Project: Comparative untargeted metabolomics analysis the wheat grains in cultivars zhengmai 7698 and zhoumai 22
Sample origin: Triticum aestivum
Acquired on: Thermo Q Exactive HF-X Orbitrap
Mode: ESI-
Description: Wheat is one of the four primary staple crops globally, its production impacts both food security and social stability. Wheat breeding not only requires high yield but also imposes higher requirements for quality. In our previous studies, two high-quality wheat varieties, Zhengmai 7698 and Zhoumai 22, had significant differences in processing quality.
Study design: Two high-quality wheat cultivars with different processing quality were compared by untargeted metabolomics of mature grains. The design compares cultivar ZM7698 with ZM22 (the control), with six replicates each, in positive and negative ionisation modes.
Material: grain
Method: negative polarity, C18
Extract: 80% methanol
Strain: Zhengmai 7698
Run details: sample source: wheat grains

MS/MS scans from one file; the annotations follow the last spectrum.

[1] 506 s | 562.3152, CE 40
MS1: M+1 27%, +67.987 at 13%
Very strong (over 50%):
277.2172	502.2938
Medium (5 to 20%):
301.0059
Weak (up to 5%):
78.9585 [O3P-]	112.9853	152.9963	222.9639	242.0840	263.7457	277.1841	290.9521	300.9630	426.1935	502.2106	507.3083
[2] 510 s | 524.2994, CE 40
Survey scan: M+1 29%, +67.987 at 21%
Very strong (over 50%):
239.2012 [C15H27O2-]	464.2784
Strong (20 to 50%):
300.9716
Medium (5 to 20%):
71.0041	78.9587 [O3P-]	80.1162	224.0716	276.0940	301.0140
[3] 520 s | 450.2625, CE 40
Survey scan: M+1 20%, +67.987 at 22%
Very strong (over 50%):
253.2175	450.2614 [precursor]
Strong (20 to 50%):
78.9579 [O3P-]	300.9931
Medium (5 to 20%):
115.0752 [C6H11O2-]	140.0122	152.9961	171.0067	196.0393	339.3788
Weak (up to 5%):
85.0586	110.9756	379.8077
[4] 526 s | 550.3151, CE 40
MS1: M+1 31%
Very strong (over 50%):
265.2174	300.9887	490.2939
Medium (5 to 20%):
78.9585 [O3P-]	230.2523	304.0303	312.9950	539.3146
[5] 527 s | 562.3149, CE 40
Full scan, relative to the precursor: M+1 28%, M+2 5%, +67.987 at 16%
Very strong (over 50%):
277.2171	502.2941
Medium (5 to 20%):
78.9577 [O3P-]	224.0686 [C7H15NO5P-]	301.0067
Weak (up to 5%):
57.9585	152.9961	168.0434	241.9439	242.0812	280.2398	300.9655	323.9353

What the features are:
1 (562.3152): LPC 18:3, C26H48NO7P, [M+HCOO]-; lysophosphatidylcholine by its class-specific fragments.
2 (524.2994): Fragments are those of a lysophosphatidylcholine. Mass fits LPC 15:1, C23H46NO7P, as [M+HCOO]-.
3 (450.2625): Lipid: LPE 16:1 (C21H42NO7P, [M-H]-).
4 (550.3151): Level 3: LPC 17:2 | C25H48NO7P | [M+HCOO]-. The chain is known only by its carbons and double bonds.
5 (562.3149): Level 3: LPC 18:3 | C26H48NO7P | [M+HCOO]-. Double-bond position and branching are not determined.
